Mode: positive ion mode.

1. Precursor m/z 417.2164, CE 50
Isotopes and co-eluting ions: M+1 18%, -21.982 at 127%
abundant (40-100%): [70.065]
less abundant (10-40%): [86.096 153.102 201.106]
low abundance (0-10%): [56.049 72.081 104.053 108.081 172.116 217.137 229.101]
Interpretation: Likely formula C18H32N4O5S ([M+H]+, ion C18H33N4O5S+). Likely class: Polypeptides. Confidence 1.00. Elutes at 264 s.
Peaks: 70.065 C4H8N+ | 86.096 C5H12N+ | 104.053 C4H10NS+ | 153.102 C8H13N2O+ | 172.116 C9H18NS+ | 201.106 C9H17N2OS+ | 217.137 C10H21N2OS+

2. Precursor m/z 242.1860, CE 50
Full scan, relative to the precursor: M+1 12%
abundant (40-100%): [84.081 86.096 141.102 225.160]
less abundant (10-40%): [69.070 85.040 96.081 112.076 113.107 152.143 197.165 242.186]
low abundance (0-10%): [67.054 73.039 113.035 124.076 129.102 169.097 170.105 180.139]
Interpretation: Ion formula C12H24N3O2+; adduct and structure open. Confidence 0.98. Elutes at 264 s.
Peaks: 67.054 C5H7+ | 69.070 C5H9+ | 73.039 C2H5N2O+ | 84.081 C5H10N+ | 85.040 C3H5N2O+ | 86.096 C5H12N+ | 96.081 C6H10N+ | 112.076 C6H10NO+ | 113.035 C4H5N2O2+ | 113.107 C6H13N2+ | 129.102 C6H13N2O+ | 141.102 C7H13N2O+ | 152.143 C10H18N+ (loss of C2H6N2O2) | 197.165 C11H21N2O+ (loss of CH3NO) | 225.160 C12H21N2O2+ (loss of NH3) | 242.186 C12H24N3O2+ (precursor)

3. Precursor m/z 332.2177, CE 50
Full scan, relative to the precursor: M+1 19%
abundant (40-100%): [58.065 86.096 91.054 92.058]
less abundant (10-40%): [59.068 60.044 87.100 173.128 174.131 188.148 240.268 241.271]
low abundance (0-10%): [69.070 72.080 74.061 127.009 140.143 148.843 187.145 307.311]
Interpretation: Likely formula C15H29N3O5 ([M+H]+, ion C15H30N3O5+). Confidence 0.96. Elutes at 264 s.
Peaks: 58.065 C3H8N+ | 60.044 C2H6NO+ | 69.070 C5H9+ | 72.080 C4H10N+ | 74.061 C3H8NO+ | 86.096 C5H12N+ | 91.054 C7H7+ | 140.143 C9H18N+ | 173.128 C8H17N2O2+

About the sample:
Species: Escherichia coli
Instrument: Thermo Orbitrap Exploris 240
Dose: 4x MIC
Time: 4 h
Strain: clinical isolate
Material: culture supernatant
Study: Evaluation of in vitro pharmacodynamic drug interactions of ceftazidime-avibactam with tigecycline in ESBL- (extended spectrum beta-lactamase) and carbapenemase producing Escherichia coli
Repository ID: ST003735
